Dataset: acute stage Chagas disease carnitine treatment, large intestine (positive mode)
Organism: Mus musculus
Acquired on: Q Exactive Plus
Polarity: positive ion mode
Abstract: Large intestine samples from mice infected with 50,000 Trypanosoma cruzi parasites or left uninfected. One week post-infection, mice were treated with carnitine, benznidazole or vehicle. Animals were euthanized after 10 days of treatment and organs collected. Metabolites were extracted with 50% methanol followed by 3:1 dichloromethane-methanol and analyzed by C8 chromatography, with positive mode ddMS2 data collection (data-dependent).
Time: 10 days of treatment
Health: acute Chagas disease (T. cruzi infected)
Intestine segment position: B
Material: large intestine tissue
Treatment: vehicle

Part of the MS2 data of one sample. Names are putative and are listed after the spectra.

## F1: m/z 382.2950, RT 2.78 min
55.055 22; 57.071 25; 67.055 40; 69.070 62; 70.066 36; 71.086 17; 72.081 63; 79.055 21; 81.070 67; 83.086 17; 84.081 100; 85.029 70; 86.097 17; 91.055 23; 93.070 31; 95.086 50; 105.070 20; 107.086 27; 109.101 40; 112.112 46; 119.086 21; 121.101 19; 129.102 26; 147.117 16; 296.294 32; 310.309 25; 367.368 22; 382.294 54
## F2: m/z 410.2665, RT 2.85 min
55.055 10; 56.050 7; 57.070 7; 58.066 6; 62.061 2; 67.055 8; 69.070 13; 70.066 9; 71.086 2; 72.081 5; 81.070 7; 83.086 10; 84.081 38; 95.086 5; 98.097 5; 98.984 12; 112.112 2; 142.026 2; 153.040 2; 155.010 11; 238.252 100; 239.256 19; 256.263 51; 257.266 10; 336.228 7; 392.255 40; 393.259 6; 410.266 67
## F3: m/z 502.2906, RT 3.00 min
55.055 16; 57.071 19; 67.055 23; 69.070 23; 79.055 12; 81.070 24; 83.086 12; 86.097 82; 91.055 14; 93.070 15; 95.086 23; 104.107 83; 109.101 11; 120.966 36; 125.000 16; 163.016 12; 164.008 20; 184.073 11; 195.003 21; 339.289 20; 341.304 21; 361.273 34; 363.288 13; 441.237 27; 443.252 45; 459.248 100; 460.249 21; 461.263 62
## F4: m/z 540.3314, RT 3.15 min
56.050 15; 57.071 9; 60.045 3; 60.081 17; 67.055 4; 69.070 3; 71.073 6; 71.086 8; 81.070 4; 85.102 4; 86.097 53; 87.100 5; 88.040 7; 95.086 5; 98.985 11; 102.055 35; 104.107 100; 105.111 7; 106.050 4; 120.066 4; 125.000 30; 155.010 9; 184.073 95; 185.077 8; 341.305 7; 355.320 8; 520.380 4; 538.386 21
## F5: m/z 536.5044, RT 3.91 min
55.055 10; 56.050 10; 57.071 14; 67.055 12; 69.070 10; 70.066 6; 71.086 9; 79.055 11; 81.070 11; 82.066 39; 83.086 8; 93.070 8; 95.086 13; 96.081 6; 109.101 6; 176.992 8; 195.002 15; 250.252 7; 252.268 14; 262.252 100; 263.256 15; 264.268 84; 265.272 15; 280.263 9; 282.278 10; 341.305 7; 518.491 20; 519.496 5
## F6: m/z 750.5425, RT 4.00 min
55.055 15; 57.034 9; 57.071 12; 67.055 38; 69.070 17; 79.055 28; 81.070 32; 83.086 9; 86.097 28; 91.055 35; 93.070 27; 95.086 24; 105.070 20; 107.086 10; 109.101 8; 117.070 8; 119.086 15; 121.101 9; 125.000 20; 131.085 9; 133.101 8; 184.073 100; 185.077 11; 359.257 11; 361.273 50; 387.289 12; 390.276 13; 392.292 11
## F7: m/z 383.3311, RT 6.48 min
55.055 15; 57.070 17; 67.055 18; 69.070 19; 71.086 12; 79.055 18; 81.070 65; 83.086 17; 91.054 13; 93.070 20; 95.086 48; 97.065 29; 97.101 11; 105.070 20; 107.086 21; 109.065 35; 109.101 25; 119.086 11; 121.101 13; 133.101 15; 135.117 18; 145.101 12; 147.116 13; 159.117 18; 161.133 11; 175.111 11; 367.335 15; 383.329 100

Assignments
F1 (382.2950): Composition C22H40NO4+; not identified further.
Assigned peaks: 382.294 C22H40NO4+ (precursor); 296.294 C19H38NO+ (C3H2O3 lost); 147.117 C11H15+; 121.101 C9H13+; 119.086 C9H11+; 112.112 C7H14N+; 109.101 C8H13+; 107.086 C8H11+; 105.070 C8H9+; 95.086 C7H11+; 93.070 C7H9+; 91.055 C7H7+; 86.097 C5H12N+; 85.029 C4H5O2+; 84.081 C5H10N+; 83.086 C6H11+; 81.070 C6H9+; 79.055 C6H7+; 72.081 C4H10N+; 71.086 C5H11+; 70.066 C4H8N+; 69.070 C5H9+; 67.055 C5H7+; 57.071 C4H9+; 55.055 C4H7+
F2 (410.2665): [M+H]+ of LPE O-14:1, C19H40NO6P.
Assigned peaks: 410.266 C19H41NO6P+ (precursor); 256.263 C16H34NO+; 238.252 C16H32N+; 155.010 C3H8O5P+; 98.984 H4O4P+; 98.097 C6H12N+; 95.086 C7H11+; 84.081 C5H10N+; 83.086 C6H11+; 81.070 C6H9+; 72.081 C4H10N+; 70.066 C4H8N+; 69.070 C5H9+; 67.055 C5H7+; 58.066 C3H8N+; 57.070 C4H9+; 56.050 C3H6N+; 55.055 C4H7+
F3 (502.2906): Composition C23H46NNaO7P+; not identified further. Class: Glycerophospholipids.
Assigned peaks: 461.263 C21H43NaO7P+ (C2H3N lost); 459.248 C21H41NaO7P+ (C2H5N lost); 443.252 C21H41NaO6P+ (C2H5NO lost); 441.237 C21H39NaO6P+ (C2H7NO lost); 363.288 C21H40NaO3+; 361.273 C21H38NaO3+; 341.304 C21H41O3+; 195.003 C3H9NaO6P+; 164.008 C2H8NNaO4P+; 109.101 C8H13+; 104.107 C5H14NO+; 95.086 C7H11+; 93.070 C7H9+; 91.055 C7H7+; 86.097 C5H12N+; 83.086 C6H11+; 81.070 C6H9+; 79.055 C6H7+; 69.070 C5H9+; 67.055 C5H7+; 57.071 C4H9+; 55.055 C4H7+
F4 (540.3314): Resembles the [M]+ spectrum of LPC 16:0 (m/z 496.3398); the precursor differs by +CO2. 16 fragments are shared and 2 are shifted. That gives C25H51NO9P+. Suggests a carboxyl group added. The scaffold is a hypothesis.
Assigned peaks: 184.073 C5H15NO4P+; 125.000 C2H6O4P+; 104.107 C5H14NO+; 102.055 C4H8NO2+; 98.985 H4O4P+; 95.086 C7H11+; 88.040 C3H6NO2+; 86.097 C5H12N+; 85.102 C6H13+; 81.070 C6H9+; 71.086 C5H11+; 67.055 C5H7+; 60.081 C3H10N+; 57.071 C4H9+; 56.050 C3H6N+
F5 (536.5044): Level 3: Cer 34:2;O2 | C34H65NO3 | [M+H]+. Sum composition; the individual chains are not resolved.
Assigned peaks: 341.305 C21H41O3+; 282.278 C18H36NO+; 280.263 C18H34NO+; 264.268 C18H34N+; 262.252 C18H32N+; 252.268 C17H34N+; 109.101 C8H13+; 96.081 C6H10N+; 95.086 C7H11+; 93.070 C7H9+; 83.086 C6H11+; 82.066 C5H8N+; 81.070 C6H9+; 79.055 C6H7+; 71.086 C5H11+; 70.066 C4H8N+; 69.070 C5H9+; 67.055 C5H7+; 57.071 C4H9+; 56.050 C3H6N+; 55.055 C4H7+
F6 (750.5425): Composition C41H78NNaO7P+; not identified further. This ion alone may not settle the call.
Assigned peaks: 133.101 C10H13+; 131.085 C10H11+; 121.101 C9H13+; 119.086 C9H11+; 117.070 C9H9+; 109.101 C8H13+; 107.086 C8H11+; 105.070 C8H9+; 95.086 C7H11+; 93.070 C7H9+; 91.055 C7H7+; 86.097 C5H12N+; 83.086 C6H11+; 81.070 C6H9+; 79.055 C6H7+; 69.070 C5H9+; 67.055 C5H7+; 57.071 C4H9+; 57.034 C3H5O+; 55.055 C4H7+
F7 (383.3311): Composition C27H43O+; not identified further. Class: Steroids and steroid derivatives.
Assigned peaks: 383.329 C27H43O+ (precursor); 175.111 C12H15O+; 161.133 C12H17+; 159.117 C12H15+; 147.116 C11H15+; 145.101 C11H13+; 135.117 C10H15+; 133.101 C10H13+; 121.101 C9H13+; 119.086 C9H11+; 109.101 C8H13+; 109.065 C7H9O+; 107.086 C8H11+; 105.070 C8H9+; 97.101 C7H13+; 97.065 C6H9O+; 95.086 C7H11+; 93.070 C7H9+; 91.054 C7H7+; 83.086 C6H11+; 81.070 C6H9+; 79.055 C6H7+; 71.086 C5H11+; 69.070 C5H9+; 67.055 C5H7+; 57.070 C4H9+; 55.055 C4H7+
